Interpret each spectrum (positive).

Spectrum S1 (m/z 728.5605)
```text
728.5586 / 100 <precursor>
337.2735 / 51 <C21H37O3+>
392.2920 / 24
587.5388 / 14 <C39H71O3+>
460.2822 / 3 <C23H43NO6P+>
307.2983 / 2
294.3149 / 2
710.5496 / 1
466.3271 / 1
263.2347 / 1
726.2216 / 1
569.5330 / 1
306.2781 / 1
```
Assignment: The ion is C41H79NO7P+. Class: Glycerophospholipids. tR 445 s.

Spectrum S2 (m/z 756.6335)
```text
738.6234 / 100 <C44H84NO7+ (H2O lost)>
615.5616 / 91
576.5698 / 47 <C38H74NO2+>
728.5570 / 26
264.2678 / 26 <C18H34N+>
337.2733 / 12 <C21H37O3+>
614.5581 / 12
558.5610 / 12 <C38H72NO+>
613.5549 / 7 <C41H73O3+>
594.5818 / 6 <C38H76NO3+>
392.2918 / 6
236.2366 / 6 <C16H30N+>
587.5373 / 5
184.0721 / 3
282.2785 / 3
560.5760 / 3
546.5583 / 2
252.2674 / 2
```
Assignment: Lipid HexCer 38:1;O2 (C44H85NO8, [M+H]+); chains and positions are not fixed. tR 446 s.

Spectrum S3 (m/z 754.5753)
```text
754.5738 / 100 <precursor>
613.5551 / 91 <C41H73O3+>
605.5491 / 11 <C39H73O4+>
746.5753 / 10
330.2784 / 1
```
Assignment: The ion is C43H81NO7P+. Class: Glycerophospholipids. tR 449 s.

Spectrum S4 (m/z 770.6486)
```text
752.6375 / 100 <C45H86NO7+ (H2O lost)>
770.6428 / 75 <precursor>
764.5969 / 70
590.5855 / 48 <C39H76NO2+>
250.2520 / 25 <C17H32N+>
572.5754 / 11 <C39H74NO+>
750.5568 / 11
184.0722 / 7
608.5975 / 7 <C39H78NO3+>
629.5755 / 5 <C38H77O6+>
579.5319 / 4 <C37H71O4+>
264.2675 / 4
663.4478 / 4
574.5942 / 3
560.5760 / 2
268.2638 / 2
238.2543 / 2
711.5319 / 2
236.2354 / 2
185.0770 / 2
```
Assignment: Likely formula C45H87NO8 ([M+H]+, ion C45H88NO8+). tR 462 s.

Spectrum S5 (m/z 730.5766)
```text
730.5705 / 100 <precursor>
339.2887 / 35 <C21H39O3+>
392.2930 / 19
589.5515 / 14 <C39H73O3+>
367.3234 / 2
294.3162 / 2 <C20H40N+>
307.2989 / 2 <C21H39O+>
184.0727 / 2 <C5H15NO4P+>
712.5636 / 2 <C41H79NO6P+ (H2O lost)>
311.2548 / 2
462.2939 / 1
135.1145 / 1
308.2957 / 1
462.3113 / 1
418.3188 / 1
364.2624 / 1
420.3239 / 1
312.3181 / 1
311.2818 / 1
313.2692 / 1
265.2507 / 1
247.2379 / 1
```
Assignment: The ion is C41H81NO7P+. Class: Glycerophospholipids. tR 469 s.

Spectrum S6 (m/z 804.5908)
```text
804.5889 / 100 <precursor>
385.2729 / 23
420.3228 / 12
730.5748 / 10
663.5703 / 8 <C45H75O3+>
184.0723 / 3 <C5H15NO4P+>
339.2888 / 3 <C21H39O3+>
589.5533 / 2 <C39H73O3+>
508.2776 / 2 <C27H43NO6P+>
392.2918 / 2
761.5447 / 1 <C45H78O7P+ (C2H5N lost)>
322.3457 / 1
335.3307 / 1
185.0756 / 1
745.4778 / 1
786.5730 / 1
494.3549 / 1
641.5858 / 1
621.4833 / 1
```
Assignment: The ion is C47H83NO7P+. tR 469 s.

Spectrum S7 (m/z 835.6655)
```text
835.6644 / 100 <precursor>
776.5915 / 19 <C44H84NNaO6P+ (C3H9N lost)>
824.6493 / 11
652.5978 / 10
184.0726 / 2
813.6812 / 1
```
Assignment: Likely formula C47H93N2O6P ([M+Na]+, ion C47H93N2NaO6P+). Class: Sphingolipids. tR 470 s.

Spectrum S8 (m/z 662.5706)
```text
149.0228 / 100 <C8H5O3+>
662.5714 / 52 <precursor>
391.2839 / 29 <C24H39O4+>
627.5342 / 29 <C41H71O4+ (H2O + NH3 lost)>
645.5455 / 29 <C41H73O5+ (NH3 lost)>
339.2900 / 26 <C21H39O3+>
337.2747 / 16 <C21H37O3+>
363.2892 / 13 <C23H39O3+>
167.0329 / 11 <C8H7O4+>
365.3050 / 9 <C23H41O3+>
279.1598 / 8 <C16H23O4+>
313.2736 / 6 <C19H37O3+>
389.3029 / 5 <C25H41O3+>
289.2546 / 4
191.0703 / 3
209.0795 / 3
315.2655 / 2
271.2430 / 2
121.1022 / 1
345.2757 / 1
149.1308 / 1
553.4975 / 1
367.3212 / 1
335.2605 / 1
203.1783 / 1
123.1172 / 1
```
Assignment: diacylglycerol; DG 38:4; C41H72O5; [M+NH4]+. tR 477 s.

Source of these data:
Species: Mus musculus
Preparation in this study: Plasma from 10-month-old offspring analysed by untargeted QTOF LC-MS; pooled plasma, experiment pool and lipid standard runs included.
Material: plasma
Time: 10 months
Treatment: maternal Western high-fat diet, no BPA
Study: Metabolomics Workbench ST000670 - GNPS - Exposure to high fat diets and bisphenol
MassIVE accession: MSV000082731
